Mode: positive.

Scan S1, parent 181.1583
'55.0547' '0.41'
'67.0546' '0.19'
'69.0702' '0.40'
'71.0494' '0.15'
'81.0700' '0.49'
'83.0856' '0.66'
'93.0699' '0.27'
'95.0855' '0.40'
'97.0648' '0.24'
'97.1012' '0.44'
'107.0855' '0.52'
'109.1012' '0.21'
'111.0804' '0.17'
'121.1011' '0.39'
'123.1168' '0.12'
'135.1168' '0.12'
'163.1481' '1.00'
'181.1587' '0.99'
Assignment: Composition C12H21O+; not identified further. It comes off at 6.9 min.
Annotated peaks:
55.0547 = C4H7+ (loss of C8H14O)
67.0546 = C5H7+ (loss of C7H14O)
69.0702 = C5H9+ (loss of C7H12O)
71.0494 = C4H7O+ (loss of C8H14)
81.0700 = C6H9+ (loss of C6H12O)
83.0856 = C6H11+ (loss of C6H10O)
93.0699 = C7H9+ (loss of C5H12O)
95.0855 = C7H11+ (loss of C5H10O)
97.0648 = C6H9O+ (loss of C6H12)
97.1012 = C7H13+ (loss of C5H8O)
107.0855 = C8H11+ (loss of C4H10O)
109.1012 = C8H13+ (loss of C4H8O)
111.0804 = C7H11O+ (loss of C5H10)
123.1168 = C9H15+ (loss of C3H6O)
135.1168 = C10H15+ (loss of C2H6O)
163.1481 = C12H19+ (loss of H2O)
181.1587 = precursor

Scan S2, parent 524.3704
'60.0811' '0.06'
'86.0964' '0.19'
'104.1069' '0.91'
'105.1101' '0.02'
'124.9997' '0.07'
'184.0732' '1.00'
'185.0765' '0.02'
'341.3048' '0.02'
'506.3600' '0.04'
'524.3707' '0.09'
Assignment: lysophosphatidylcholine; LPC 18:0; C26H54NO7P; [M+H]+. It comes off at 6.9 min.
Annotated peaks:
60.0811 = C3H10N+
86.0964 = C5H12N+
104.1069 = C5H14NO+
124.9997 = C2H6O4P+
184.0732 = C5H15NO4P+
506.3600 = C26H53NO6P+ (loss of H2O)
524.3707 = precursor

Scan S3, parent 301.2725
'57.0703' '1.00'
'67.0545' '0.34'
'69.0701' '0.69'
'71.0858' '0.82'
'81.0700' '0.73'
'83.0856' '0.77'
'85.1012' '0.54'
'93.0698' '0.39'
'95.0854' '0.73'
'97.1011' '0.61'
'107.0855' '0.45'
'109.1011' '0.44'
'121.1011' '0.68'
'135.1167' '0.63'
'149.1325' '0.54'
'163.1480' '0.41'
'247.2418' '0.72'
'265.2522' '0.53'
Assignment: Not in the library, but it fragments like 16-hydroxypalmitic acid (O=C(O)CCCCCCCCCCCCCCCO) offset by +28.0313 = +C2H4. Ion C18H37O3+, neutral C18H36O3. Probably C2H4 more (chain two carbons longer, or two methyls); the site is not known. It comes off at 6.9 min.
Annotated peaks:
57.0703 = C4H9+
67.0545 = C5H7+
69.0701 = C5H9+
71.0858 = C5H11+
81.0700 = C6H9+
83.0856 = C6H11+
85.1012 = C6H13+
93.0698 = C7H9+
95.0854 = C7H11+
97.1011 = C7H13+
107.0855 = C8H11+ (loss of C10H26O3)
109.1011 = C8H13+ (loss of C10H24O3)
135.1167 = C10H15+ (loss of C8H22O3)
149.1325 = C11H17+ (loss of C7H20O3)
163.1480 = C12H19+ (loss of C6H18O3)
247.2418 = C18H31+ (loss of 3 H2O)
265.2522 = C18H33O+ (loss of 2 H2O)

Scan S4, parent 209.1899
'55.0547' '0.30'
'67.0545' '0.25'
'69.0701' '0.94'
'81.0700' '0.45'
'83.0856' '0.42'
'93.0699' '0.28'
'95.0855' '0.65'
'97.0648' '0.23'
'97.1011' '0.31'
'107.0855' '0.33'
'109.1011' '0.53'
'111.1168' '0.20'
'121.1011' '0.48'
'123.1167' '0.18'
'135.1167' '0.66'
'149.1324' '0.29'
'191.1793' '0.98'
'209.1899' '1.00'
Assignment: Composition C14H25O+; not identified further. It comes off at 6.9 min.
Annotated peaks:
55.0547 = C4H7+ (loss of C10H18O)
67.0545 = C5H7+ (loss of C9H18O)
69.0701 = C5H9+ (loss of C9H16O)
81.0700 = C6H9+ (loss of C8H16O)
83.0856 = C6H11+ (loss of C8H14O)
93.0699 = C7H9+ (loss of C7H16O)
95.0855 = C7H11+ (loss of C7H14O)
97.0648 = C6H9O+ (loss of C8H16)
97.1011 = C7H13+ (loss of C7H12O)
107.0855 = C8H11+ (loss of C6H14O)
109.1011 = C8H13+ (loss of C6H12O)
111.1168 = C8H15+ (loss of C6H10O)
123.1167 = C9H15+ (loss of C5H10O)
135.1167 = C10H15+ (loss of C4H10O)
149.1324 = C11H17+ (loss of C3H8O)
191.1793 = C14H23+ (loss of H2O)
209.1899 = precursor

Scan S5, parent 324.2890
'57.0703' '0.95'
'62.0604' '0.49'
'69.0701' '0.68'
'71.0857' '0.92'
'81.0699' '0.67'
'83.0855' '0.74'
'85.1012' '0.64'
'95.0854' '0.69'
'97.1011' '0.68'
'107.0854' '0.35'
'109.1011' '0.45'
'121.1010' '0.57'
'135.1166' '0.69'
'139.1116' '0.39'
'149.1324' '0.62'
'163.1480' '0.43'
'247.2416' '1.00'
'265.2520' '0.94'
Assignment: Level 3: NAE 18:2 | C20H37NO2 | [M+H]+. The chain is known only by its carbons and double bonds. It comes off at 6.9 min.
Annotated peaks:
57.0703 = C4H9+
62.0604 = C2H8NO+
69.0701 = C5H9+
71.0857 = C5H11+
81.0699 = C6H9+
83.0855 = C6H11+
85.1012 = C6H13+
95.0854 = C7H11+
97.1011 = C7H13+
107.0854 = C8H11+
109.1011 = C8H13+
135.1166 = C10H15+ (loss of C10H23NO2)
139.1116 = C9H15O+ (loss of C11H23NO)
149.1324 = C11H17+ (loss of C9H21NO2)
163.1480 = C12H19+ (loss of C8H19NO2)
247.2416 = C18H31+ (loss of C2H7NO2)
265.2520 = C18H33O+ (loss of C2H5NO)

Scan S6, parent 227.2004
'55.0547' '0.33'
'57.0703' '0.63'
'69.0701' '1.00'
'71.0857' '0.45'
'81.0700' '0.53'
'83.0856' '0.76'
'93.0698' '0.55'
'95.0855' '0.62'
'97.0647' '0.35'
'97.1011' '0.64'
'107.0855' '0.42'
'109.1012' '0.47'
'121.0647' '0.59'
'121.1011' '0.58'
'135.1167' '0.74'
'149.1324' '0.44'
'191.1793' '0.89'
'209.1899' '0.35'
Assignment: Composition C14H27O2+; not identified further. It comes off at 6.9 min.
Annotated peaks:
55.0547 = C4H7+ (loss of C10H20O2)
57.0703 = C4H9+ (loss of C10H18O2)
69.0701 = C5H9+ (loss of C9H18O2)
71.0857 = C5H11+ (loss of C9H16O2)
81.0700 = C6H9+ (loss of C8H18O2)
83.0856 = C6H11+ (loss of C8H16O2)
93.0698 = C7H9+ (loss of C7H18O2)
95.0855 = C7H11+ (loss of C7H16O2)
97.0647 = C6H9O+ (loss of C8H18O)
97.1011 = C7H13+ (loss of C7H14O2)
107.0855 = C8H11+ (loss of C6H16O2)
109.1012 = C8H13+ (loss of C6H14O2)
149.1324 = C11H17+ (loss of C3H10O2)
191.1793 = C14H23+ (loss of 2 H2O)
209.1899 = C14H25O+ (loss of H2O)

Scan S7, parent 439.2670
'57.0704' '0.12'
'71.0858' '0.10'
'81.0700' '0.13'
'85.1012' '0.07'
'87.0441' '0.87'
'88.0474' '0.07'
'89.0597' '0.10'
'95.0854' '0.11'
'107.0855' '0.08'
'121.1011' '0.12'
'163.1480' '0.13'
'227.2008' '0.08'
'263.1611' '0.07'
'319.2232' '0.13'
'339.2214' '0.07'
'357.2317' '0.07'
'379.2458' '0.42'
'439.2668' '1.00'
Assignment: Likely formula C22H40O7 ([M+Na]+, ion C22H40NaO7+). It comes off at 6.9 min.
Annotated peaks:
57.0704 = C4H9+
71.0858 = C5H11+
81.0700 = C6H9+
85.1012 = C6H13+
87.0441 = C4H7O2+
89.0597 = C4H9O2+
95.0854 = C7H11+
107.0855 = C8H11+
163.1480 = C12H19+
227.2008 = C14H27O2+
263.1611 = C14H24NaO3+ (loss of C8H16O4)
319.2232 = C18H32NaO3+ (loss of C4H8O4)
379.2458 = C20H36NaO5+ (loss of C2H4O2)
439.2668 = precursor

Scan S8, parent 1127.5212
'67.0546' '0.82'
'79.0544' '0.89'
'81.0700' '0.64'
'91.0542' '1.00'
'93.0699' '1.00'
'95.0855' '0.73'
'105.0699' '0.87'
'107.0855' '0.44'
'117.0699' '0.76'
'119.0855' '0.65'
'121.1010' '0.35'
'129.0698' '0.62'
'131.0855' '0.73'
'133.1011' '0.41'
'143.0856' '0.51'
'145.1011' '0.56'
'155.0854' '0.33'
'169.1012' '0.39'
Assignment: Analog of isoescin Ib (CC=C(C)C(=O)OC1C(O)C2(COC(C)=O)C(O)CC3(C)C(=CCC4C5(C)CCC(OC6OC(C(=O)O)C(OC7OC(CO)C(O)C(O)C7O)C(O)C6OC6OC(CO)C(O)C(O)C6O)C(C)(CO)C5CCC43C)C2CC1(C)C); mass difference -4.0313, -H4. Likely C55H82O24, observed as [M+H]+. The link is tentative. It comes off at 6.9 min.
Annotated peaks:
67.0546 = C5H7+
79.0544 = C6H7+
81.0700 = C6H9+
91.0542 = C7H7+
93.0699 = C7H9+
95.0855 = C7H11+
105.0699 = C8H9+
107.0855 = C8H11+
117.0699 = C9H9+
119.0855 = C9H11+
129.0698 = C10H9+
131.0855 = C10H11+
143.0856 = C11H11+
145.1011 = C11H13+
155.0854 = C12H11+
169.1012 = C13H13+

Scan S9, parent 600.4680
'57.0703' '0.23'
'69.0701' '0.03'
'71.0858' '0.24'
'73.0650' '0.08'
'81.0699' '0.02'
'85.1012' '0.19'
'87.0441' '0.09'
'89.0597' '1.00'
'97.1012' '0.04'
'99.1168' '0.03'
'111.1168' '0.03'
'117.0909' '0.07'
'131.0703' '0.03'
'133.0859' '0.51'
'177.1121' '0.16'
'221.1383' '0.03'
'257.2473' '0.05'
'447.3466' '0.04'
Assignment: [M+NH4]+ of Polidocanol (C30H62O10); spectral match. O(CCCCCCCCCCCC)CCOCCOCCOCCOCCOCCOCCOCCOCCO The spectrum does not place double bonds or branches. It comes off at 7.0 min.
Annotated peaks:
57.0703 = C4H9+
69.0701 = C5H9+
71.0858 = C5H11+
73.0650 = C4H9O+
85.1012 = C6H13+
87.0441 = C4H7O2+
89.0597 = C4H9O2+
97.1012 = C7H13+
99.1168 = C7H15+
111.1168 = C8H15+
117.0909 = C6H13O2+
131.0703 = C6H11O3+
177.1121 = C8H17O4+
221.1383 = C10H21O5+
257.2473 = C16H33O2+

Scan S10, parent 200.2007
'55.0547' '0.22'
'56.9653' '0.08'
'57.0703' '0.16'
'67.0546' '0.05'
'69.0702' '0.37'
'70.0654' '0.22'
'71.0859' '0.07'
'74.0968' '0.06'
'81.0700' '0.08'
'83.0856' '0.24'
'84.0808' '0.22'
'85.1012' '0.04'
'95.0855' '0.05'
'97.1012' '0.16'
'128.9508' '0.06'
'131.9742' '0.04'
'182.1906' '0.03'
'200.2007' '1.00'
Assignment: Likely formula C12H25NO ([M+H]+, ion C12H26NO+). It comes off at 7.0 min.
Annotated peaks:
55.0547 = C4H7+ (loss of C8H19NO)
57.0703 = C4H9+ (loss of C8H17NO)
67.0546 = C5H7+ (loss of C7H19NO)
69.0702 = C5H9+ (loss of C7H17NO)
70.0654 = C4H8N+ (loss of C8H18O)
71.0859 = C5H11+ (loss of C7H15NO)
74.0968 = C4H12N+ (loss of C8H14O)
81.0700 = C6H9+ (loss of C6H17NO)
83.0856 = C6H11+ (loss of C6H15NO)
84.0808 = C5H10N+ (loss of C7H16O)
85.1012 = C6H13+ (loss of C6H13NO)
95.0855 = C7H11+ (loss of C5H15NO)
97.1012 = C7H13+ (loss of C5H13NO)
182.1906 = C12H24N+ (loss of H2O)
200.2007 = precursor

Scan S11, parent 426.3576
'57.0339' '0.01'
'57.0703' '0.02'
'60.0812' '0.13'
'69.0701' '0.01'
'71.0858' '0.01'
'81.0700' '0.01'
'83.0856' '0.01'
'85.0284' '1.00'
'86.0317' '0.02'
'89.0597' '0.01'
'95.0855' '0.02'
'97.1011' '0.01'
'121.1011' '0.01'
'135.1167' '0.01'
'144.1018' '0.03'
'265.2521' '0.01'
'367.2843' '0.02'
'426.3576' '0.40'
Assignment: Composition C25H48NO4+; not identified further. It comes off at 7.0 min.
Annotated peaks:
60.0812 = C3H10N+
85.0284 = C4H5O2+
426.3576 = precursor

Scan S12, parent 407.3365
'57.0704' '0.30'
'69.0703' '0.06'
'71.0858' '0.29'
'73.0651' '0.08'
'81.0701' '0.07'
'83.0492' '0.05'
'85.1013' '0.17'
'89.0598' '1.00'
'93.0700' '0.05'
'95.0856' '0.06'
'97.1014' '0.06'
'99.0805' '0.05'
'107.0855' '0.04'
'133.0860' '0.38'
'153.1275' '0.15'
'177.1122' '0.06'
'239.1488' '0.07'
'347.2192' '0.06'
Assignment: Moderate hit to Laureth-5, CCCCCCCCCCCCOCCOCCOCCOCCOCCO; C22H46O6 as [M+H]+. The formula is firmer than the structure. Branching and double-bond position are not determined by this spectrum. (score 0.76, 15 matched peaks). It comes off at 7.0 min.
Annotated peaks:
57.0704 = C4H9+
69.0703 = C5H9+
71.0858 = C5H11+
73.0651 = C4H9O+
85.1013 = C6H13+
97.1014 = C7H13+
239.1488 = C10H23O6+ (loss of C12H24)

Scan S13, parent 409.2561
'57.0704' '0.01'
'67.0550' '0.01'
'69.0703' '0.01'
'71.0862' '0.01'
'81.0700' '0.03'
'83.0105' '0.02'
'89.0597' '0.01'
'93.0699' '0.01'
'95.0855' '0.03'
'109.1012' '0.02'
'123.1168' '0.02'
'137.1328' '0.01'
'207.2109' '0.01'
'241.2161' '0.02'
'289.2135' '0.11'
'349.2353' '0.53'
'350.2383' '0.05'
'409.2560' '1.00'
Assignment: Likely formula C21H38O6 ([M+Na]+, ion C21H38NaO6+). It comes off at 7.0 min.
Annotated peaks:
81.0700 = C6H9+
95.0855 = C7H11+
289.2135 = C17H30NaO2+ (loss of C4H8O4)
349.2353 = C19H34NaO4+ (loss of C2H4O2)
409.2560 = precursor

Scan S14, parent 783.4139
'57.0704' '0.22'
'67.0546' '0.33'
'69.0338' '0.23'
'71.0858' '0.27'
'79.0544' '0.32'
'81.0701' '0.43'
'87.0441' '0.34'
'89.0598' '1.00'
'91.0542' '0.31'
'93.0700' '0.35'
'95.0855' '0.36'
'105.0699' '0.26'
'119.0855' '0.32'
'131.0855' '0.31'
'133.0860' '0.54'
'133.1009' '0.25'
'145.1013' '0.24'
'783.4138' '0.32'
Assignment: Best formula C40H62O15 as [M+H]+; not identified further. It comes off at 7.0 min.
Annotated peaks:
57.0704 = C4H9+
67.0546 = C5H7+
69.0338 = C4H5O+
71.0858 = C5H11+
79.0544 = C6H7+
81.0701 = C6H9+
87.0441 = C4H7O2+
89.0598 = C4H9O2+
91.0542 = C7H7+
93.0700 = C7H9+
95.0855 = C7H11+
105.0699 = C8H9+
119.0855 = C9H11+
131.0855 = C10H11+
145.1013 = C11H13+
783.4138 = precursor

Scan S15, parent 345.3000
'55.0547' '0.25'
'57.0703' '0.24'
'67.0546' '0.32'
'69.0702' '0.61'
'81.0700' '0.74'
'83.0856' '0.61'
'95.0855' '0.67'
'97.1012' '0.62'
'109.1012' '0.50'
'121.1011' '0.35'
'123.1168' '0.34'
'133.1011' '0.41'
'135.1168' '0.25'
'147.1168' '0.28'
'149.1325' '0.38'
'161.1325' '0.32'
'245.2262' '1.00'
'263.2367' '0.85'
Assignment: Likely formula C20H40O4 ([M+H]+, ion C20H41O4+). Likely class: Fatty Acyls. It comes off at 7.0 min.
Annotated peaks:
55.0547 = C4H7+
57.0703 = C4H9+
67.0546 = C5H7+
69.0702 = C5H9+
81.0700 = C6H9+
83.0856 = C6H11+
95.0855 = C7H11+
97.1012 = C7H13+
109.1012 = C8H13+
123.1168 = C9H15+
135.1168 = C10H15+
147.1168 = C11H15+ (loss of C9H26O4)
149.1325 = C11H17+ (loss of C9H24O4)
161.1325 = C12H17+ (loss of C8H24O4)
245.2262 = C18H29+ (loss of C2H12O4)
263.2367 = C18H31O+ (loss of C2H10O3)
Ranked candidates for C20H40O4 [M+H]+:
ethyl 10,18-dihydroxyoctadecanoate, CCOC(=O)CCCCCCCCC(O)CCCCCCCCO (0.09)
ethyl 9,18-dihydroxyoctadecanoate, CCOC(=O)CCCCCCCC(O)CCCCCCCCCO (0.07)
something else (0.84)

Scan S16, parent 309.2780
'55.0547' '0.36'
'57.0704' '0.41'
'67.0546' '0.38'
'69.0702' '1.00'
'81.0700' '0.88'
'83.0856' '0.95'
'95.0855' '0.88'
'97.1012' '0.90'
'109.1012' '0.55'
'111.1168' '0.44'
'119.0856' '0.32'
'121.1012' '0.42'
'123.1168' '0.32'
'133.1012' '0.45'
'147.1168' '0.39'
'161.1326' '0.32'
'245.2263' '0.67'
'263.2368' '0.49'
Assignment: Composition C20H37O2+; not identified further. It comes off at 7.1 min.
Annotated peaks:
55.0547 = C4H7+
57.0704 = C4H9+
67.0546 = C5H7+
69.0702 = C5H9+
81.0700 = C6H9+
83.0856 = C6H11+
95.0855 = C7H11+
97.1012 = C7H13+
109.1012 = C8H13+
111.1168 = C8H15+ (loss of C12H22O2)
119.0856 = C9H11+ (loss of C11H26O2)
123.1168 = C9H15+ (loss of C11H22O2)
147.1168 = C11H15+ (loss of C9H22O2)
161.1326 = C12H17+ (loss of C8H20O2)
245.2263 = C18H29+ (loss of C2H8O2)
263.2368 = C18H31O+ (loss of C2H6O)

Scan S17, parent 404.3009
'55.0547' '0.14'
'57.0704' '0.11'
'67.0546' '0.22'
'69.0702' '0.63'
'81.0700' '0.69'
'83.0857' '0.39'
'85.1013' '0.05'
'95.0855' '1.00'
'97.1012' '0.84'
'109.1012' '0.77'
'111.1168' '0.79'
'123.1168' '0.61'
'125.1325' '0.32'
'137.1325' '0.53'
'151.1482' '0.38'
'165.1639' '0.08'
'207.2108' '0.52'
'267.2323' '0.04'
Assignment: Likely formula C21H38O6 ([M+NH4]+, ion C21H42NO6+). It comes off at 7.1 min.
Annotated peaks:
55.0547 = C4H7+
57.0704 = C4H9+
67.0546 = C5H7+
69.0702 = C5H9+
81.0700 = C6H9+
83.0857 = C6H11+
85.1013 = C6H13+
95.0855 = C7H11+
97.1012 = C7H13+
109.1012 = C8H13+
111.1168 = C8H15+
123.1168 = C9H15+
125.1325 = C9H17+
137.1325 = C10H17+
151.1482 = C11H19+
165.1639 = C12H21+
207.2108 = C15H27+ (loss of C6H15NO6)
267.2323 = C17H31O2+ (loss of C4H11NO4)

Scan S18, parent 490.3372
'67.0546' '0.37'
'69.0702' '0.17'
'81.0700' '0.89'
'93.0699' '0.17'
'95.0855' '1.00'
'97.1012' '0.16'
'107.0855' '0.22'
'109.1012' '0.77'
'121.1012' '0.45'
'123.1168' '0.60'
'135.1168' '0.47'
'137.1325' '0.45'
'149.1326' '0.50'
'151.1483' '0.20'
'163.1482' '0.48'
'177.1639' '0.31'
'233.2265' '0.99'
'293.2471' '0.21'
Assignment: Likely formula C25H44O8 ([M+NH4]+, ion C25H48NO8+). Likely class: Carboxylic acids and derivatives. It comes off at 7.1 min.
Annotated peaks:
67.0546 = C5H7+
69.0702 = C5H9+
81.0700 = C6H9+
93.0699 = C7H9+
95.0855 = C7H11+
97.1012 = C7H13+
107.0855 = C8H11+
109.1012 = C8H13+
123.1168 = C9H15+
135.1168 = C10H15+
137.1325 = C10H17+
149.1326 = C11H17+
151.1483 = C11H19+
163.1482 = C12H19+
177.1639 = C13H21+
233.2265 = C17H29+
293.2471 = C19H33O2+ (loss of C6H15NO6)

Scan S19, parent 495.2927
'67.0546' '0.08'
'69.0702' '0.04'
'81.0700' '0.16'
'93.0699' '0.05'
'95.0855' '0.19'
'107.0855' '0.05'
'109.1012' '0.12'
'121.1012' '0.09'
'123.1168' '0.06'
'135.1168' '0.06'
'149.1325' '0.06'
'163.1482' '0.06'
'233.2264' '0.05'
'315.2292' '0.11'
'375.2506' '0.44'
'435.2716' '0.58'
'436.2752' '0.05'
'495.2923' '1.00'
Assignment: Likely formula C25H44O8 ([M+Na]+, ion C25H44NaO8+). It comes off at 7.1 min.
Annotated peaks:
67.0546 = C5H7+
69.0702 = C5H9+
81.0700 = C6H9+
93.0699 = C7H9+
95.0855 = C7H11+
107.0855 = C8H11+
109.1012 = C8H13+
123.1168 = C9H15+
135.1168 = C10H15+
149.1325 = C11H17+
163.1482 = C12H19+
233.2264 = C17H29+
315.2292 = C19H32NaO2+ (loss of C6H12O6)
375.2506 = C21H36NaO4+ (loss of C4H8O4)
435.2716 = C23H40NaO6+ (loss of C2H4O2)
495.2923 = precursor

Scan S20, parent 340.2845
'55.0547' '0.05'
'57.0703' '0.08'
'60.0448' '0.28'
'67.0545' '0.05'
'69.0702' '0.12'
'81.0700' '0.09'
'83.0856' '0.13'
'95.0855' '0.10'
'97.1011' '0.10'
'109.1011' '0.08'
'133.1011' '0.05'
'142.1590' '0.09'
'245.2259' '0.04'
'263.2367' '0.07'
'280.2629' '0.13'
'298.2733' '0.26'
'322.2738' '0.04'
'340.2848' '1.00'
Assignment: Composition C20H38NO3+; not identified further. It comes off at 7.1 min.
Annotated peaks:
55.0547 = C4H7+
57.0703 = C4H9+
60.0448 = C2H6NO+
67.0545 = C5H7+
69.0702 = C5H9+
81.0700 = C6H9+
83.0856 = C6H11+
95.0855 = C7H11+
97.1011 = C7H13+
109.1011 = C8H13+
142.1590 = C9H20N+ (loss of C11H18O3)
245.2259 = C18H29+ (loss of C2H9NO3)
263.2367 = C18H31O+ (loss of C2H7NO2)
280.2629 = C18H34NO+ (loss of C2H4O2)
298.2733 = C18H36NO2+ (loss of C2H2O)
322.2738 = C20H36NO2+ (loss of H2O)
340.2848 = precursor

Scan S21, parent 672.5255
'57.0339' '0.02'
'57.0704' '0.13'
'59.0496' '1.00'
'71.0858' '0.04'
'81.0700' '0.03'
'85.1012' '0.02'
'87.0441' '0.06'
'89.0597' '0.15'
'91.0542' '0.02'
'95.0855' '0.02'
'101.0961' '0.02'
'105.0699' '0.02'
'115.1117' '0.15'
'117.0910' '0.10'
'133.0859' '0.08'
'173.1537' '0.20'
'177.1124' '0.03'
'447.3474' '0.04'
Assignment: Likely formula C34H70O11 ([M+NH4]+, ion C34H74NO11+). It comes off at 7.1 min.
Annotated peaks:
57.0704 = C4H9+
59.0496 = C3H7O+
71.0858 = C5H11+
87.0441 = C4H7O2+
89.0597 = C4H9O2+
115.1117 = C7H15O+
117.0910 = C6H13O2+
173.1537 = C10H21O2+
Ranked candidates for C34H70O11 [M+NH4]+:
CCCCOC(C)COC(C)COC(C)COC(C)COC(C)COC(C)COC(C)COC(C)COC(C)COC(C)CO (0.20)
CCCCOCC(C)OCC(C)OCC(C)OCC(C)OCC(C)OCC(C)OCC(C)OCC(C)OCC(C)OCC(C)O (in silico) (0.18)
something else (0.62)

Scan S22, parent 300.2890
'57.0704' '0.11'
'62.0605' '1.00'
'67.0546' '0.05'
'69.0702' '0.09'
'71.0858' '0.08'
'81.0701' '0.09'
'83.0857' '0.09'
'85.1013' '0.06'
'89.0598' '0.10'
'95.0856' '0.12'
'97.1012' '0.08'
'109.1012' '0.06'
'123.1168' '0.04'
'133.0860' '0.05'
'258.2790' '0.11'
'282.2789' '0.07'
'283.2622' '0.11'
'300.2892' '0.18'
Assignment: Level 3: NAE 16:0 | C18H37NO2 | [M+H]+. The spectrum gives chain length, not branching or attachment site. It comes off at 7.2 min.
Annotated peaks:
57.0704 = C4H9+
62.0605 = C2H8NO+
67.0546 = C5H7+
69.0702 = C5H9+
71.0858 = C5H11+
81.0701 = C6H9+
83.0857 = C6H11+
85.1013 = C6H13+
95.0856 = C7H11+
97.1012 = C7H13+
109.1012 = C8H13+ (loss of C10H25NO2)
258.2790 = C16H36NO+ (loss of C2H2O)
282.2789 = C18H36NO+ (loss of H2O)
283.2622 = C18H35O2+ (loss of NH3)
300.2892 = precursor

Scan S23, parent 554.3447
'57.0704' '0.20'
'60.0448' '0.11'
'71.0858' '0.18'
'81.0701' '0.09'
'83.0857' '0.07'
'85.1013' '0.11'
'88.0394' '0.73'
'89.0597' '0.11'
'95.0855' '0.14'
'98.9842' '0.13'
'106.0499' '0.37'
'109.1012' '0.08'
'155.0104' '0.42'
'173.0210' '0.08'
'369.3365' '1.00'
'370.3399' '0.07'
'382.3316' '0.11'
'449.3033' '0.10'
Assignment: [M+H]+ of LPS 20:0, C26H52NO9P. It comes off at 7.2 min.
Annotated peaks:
57.0704 = C4H9+
60.0448 = C2H6NO+
71.0858 = C5H11+
81.0701 = C6H9+
83.0857 = C6H11+
85.1013 = C6H13+
88.0394 = C3H6NO2+
89.0597 = C4H9O2+
95.0855 = C7H11+
98.9842 = H4O4P+
106.0499 = C3H8NO3+
109.1012 = C8H13+
155.0104 = C3H8O5P+
173.0210 = C3H10O6P+
369.3365 = C23H45O3+ (loss of C3H8NO6P)
382.3316 = C23H44NO3+ (loss of C3H9O6P)
449.3033 = C23H46O6P+ (loss of C3H7NO3)

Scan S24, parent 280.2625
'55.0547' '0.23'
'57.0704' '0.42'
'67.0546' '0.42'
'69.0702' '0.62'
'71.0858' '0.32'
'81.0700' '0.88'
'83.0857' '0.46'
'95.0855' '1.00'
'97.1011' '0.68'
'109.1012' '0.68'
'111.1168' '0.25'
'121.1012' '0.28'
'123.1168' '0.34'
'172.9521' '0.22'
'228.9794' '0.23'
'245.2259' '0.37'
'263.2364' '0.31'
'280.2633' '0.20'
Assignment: Composition C18H34NO+; not identified further. It comes off at 7.2 min.
Annotated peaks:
55.0547 = C4H7+
57.0704 = C4H9+
67.0546 = C5H7+
69.0702 = C5H9+
71.0858 = C5H11+
81.0700 = C6H9+ (loss of C12H25NO)
83.0857 = C6H11+ (loss of C12H23NO)
95.0855 = C7H11+ (loss of C11H23NO)
97.1011 = C7H13+ (loss of C11H21NO)
109.1012 = C8H13+ (loss of C10H21NO)
111.1168 = C8H15+ (loss of C10H19NO)
123.1168 = C9H15+ (loss of C9H19NO)
245.2259 = C18H29+ (loss of H2O + NH3)
263.2364 = C18H31O+ (loss of NH3)
280.2633 = precursor

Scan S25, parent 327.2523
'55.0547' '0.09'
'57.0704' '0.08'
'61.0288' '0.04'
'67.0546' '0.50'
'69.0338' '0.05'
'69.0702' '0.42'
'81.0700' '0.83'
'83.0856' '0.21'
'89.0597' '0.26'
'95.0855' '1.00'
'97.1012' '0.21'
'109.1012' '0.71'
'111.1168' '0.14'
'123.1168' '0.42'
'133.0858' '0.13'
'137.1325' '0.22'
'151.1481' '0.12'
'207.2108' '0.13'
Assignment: Likely formula C19H34O4 ([M+H]+, ion C19H35O4+). It comes off at 7.3 min.
Annotated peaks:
55.0547 = C4H7+
57.0704 = C4H9+
61.0288 = C2H5O2+
67.0546 = C5H7+
69.0338 = C4H5O+
69.0702 = C5H9+
81.0700 = C6H9+
83.0856 = C6H11+
95.0855 = C7H11+
97.1012 = C7H13+
109.1012 = C8H13+
111.1168 = C8H15+
123.1168 = C9H15+
137.1325 = C10H17+ (loss of C9H18O4)
151.1481 = C11H19+ (loss of C8H16O4)
207.2108 = C15H27+ (loss of C4H8O4)

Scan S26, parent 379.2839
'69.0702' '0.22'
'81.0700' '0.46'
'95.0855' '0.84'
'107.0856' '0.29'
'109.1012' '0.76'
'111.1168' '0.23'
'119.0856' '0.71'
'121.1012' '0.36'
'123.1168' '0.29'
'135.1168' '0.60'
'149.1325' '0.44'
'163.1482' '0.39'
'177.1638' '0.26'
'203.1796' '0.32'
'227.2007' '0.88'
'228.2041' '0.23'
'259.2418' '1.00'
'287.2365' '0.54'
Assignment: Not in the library, but it fragments like MG 18:3 offset by +26.0157 = +C2H2. That gives C23H38O4 ([M+H]+). Treat the relationship as a lead only. It comes off at 7.3 min.
Annotated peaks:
69.0702 = C5H9+
81.0700 = C6H9+
95.0855 = C7H11+
107.0856 = C8H11+
109.1012 = C8H13+
119.0856 = C9H11+
123.1168 = C9H15+
135.1168 = C10H15+
149.1325 = C11H17+
163.1482 = C12H19+
177.1638 = C13H21+
203.1796 = C15H23+ (loss of C8H16O4)
259.2418 = C19H31+ (loss of C4H8O4)
287.2365 = C20H31O+ (loss of C3H8O3)

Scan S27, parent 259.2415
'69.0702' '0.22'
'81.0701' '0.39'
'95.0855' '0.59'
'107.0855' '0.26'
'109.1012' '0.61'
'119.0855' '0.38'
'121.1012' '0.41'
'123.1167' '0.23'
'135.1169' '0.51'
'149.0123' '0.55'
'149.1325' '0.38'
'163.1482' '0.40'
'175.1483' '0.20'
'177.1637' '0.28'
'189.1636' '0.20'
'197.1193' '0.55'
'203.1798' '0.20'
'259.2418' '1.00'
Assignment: Composition C19H31+; not identified further. It comes off at 7.3 min.
Annotated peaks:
69.0702 = C5H9+ (loss of C14H22)
81.0701 = C6H9+ (loss of C13H22)
95.0855 = C7H11+ (loss of C12H20)
107.0855 = C8H11+ (loss of C11H20)
109.1012 = C8H13+ (loss of C11H18)
119.0855 = C9H11+ (loss of C10H20)
123.1167 = C9H15+ (loss of C10H16)
135.1169 = C10H15+ (loss of C9H16)
149.1325 = C11H17+ (loss of C8H14)
163.1482 = C12H19+ (loss of C7H12)
175.1483 = C13H19+ (loss of C6H12)
177.1637 = C13H21+ (loss of C6H10)
189.1636 = C14H21+ (loss of C5H10)
203.1798 = C15H23+ (loss of C4H8)
259.2418 = precursor

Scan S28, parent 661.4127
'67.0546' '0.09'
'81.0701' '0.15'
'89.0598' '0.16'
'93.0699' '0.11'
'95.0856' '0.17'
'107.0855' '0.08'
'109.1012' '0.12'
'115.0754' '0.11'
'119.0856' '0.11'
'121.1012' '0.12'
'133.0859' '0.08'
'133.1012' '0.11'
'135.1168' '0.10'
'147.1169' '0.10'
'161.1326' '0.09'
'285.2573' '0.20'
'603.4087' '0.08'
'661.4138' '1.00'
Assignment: Likely formula C32H62O12 ([M+Na]+, ion C32H62NaO12+). Another ion of the same compound would help confirm this. It comes off at 7.3 min.
Annotated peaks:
67.0546 = C5H7+
81.0701 = C6H9+
89.0598 = C4H9O2+
93.0699 = C7H9+
95.0856 = C7H11+
107.0855 = C8H11+
109.1012 = C8H13+
115.0754 = C6H11O2+
119.0856 = C9H11+
135.1168 = C10H15+
147.1169 = C11H15+
161.1326 = C12H17+
285.2573 = C21H33+
661.4138 = precursor

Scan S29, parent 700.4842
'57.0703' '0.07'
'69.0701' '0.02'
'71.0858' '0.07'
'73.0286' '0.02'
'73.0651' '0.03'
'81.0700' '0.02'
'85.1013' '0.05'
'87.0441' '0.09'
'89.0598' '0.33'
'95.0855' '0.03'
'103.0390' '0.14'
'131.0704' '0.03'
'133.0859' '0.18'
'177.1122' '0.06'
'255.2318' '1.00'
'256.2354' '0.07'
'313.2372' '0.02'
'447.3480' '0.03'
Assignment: Likely formula C34H66O13 ([M+NH4]+, ion C34H70NO13+). It comes off at 7.3 min.
Annotated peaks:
57.0703 = C4H9+
71.0858 = C5H11+
85.1013 = C6H13+
87.0441 = C4H7O2+
89.0598 = C4H9O2+
103.0390 = C4H7O3+
177.1122 = C8H17O4+
255.2318 = C16H31O2+
Ranked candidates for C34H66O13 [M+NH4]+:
CCCCCCCCCCCCCC(=O)OCCOCCOCCOCCOCCOCCOCCOCCOCCOCC(=O)O (in silico) (0.15)
something else (0.85)

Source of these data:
Organism: Homo sapiens
MS platform: Q Exactive
Study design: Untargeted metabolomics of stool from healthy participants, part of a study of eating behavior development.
Material: stool
Method: C18 RP-UHPLC, Q Exactive, positive mode
Extract: ethanol-water (9:1)
Clinical group: healthy
Data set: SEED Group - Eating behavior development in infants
Tags: Metabolomics
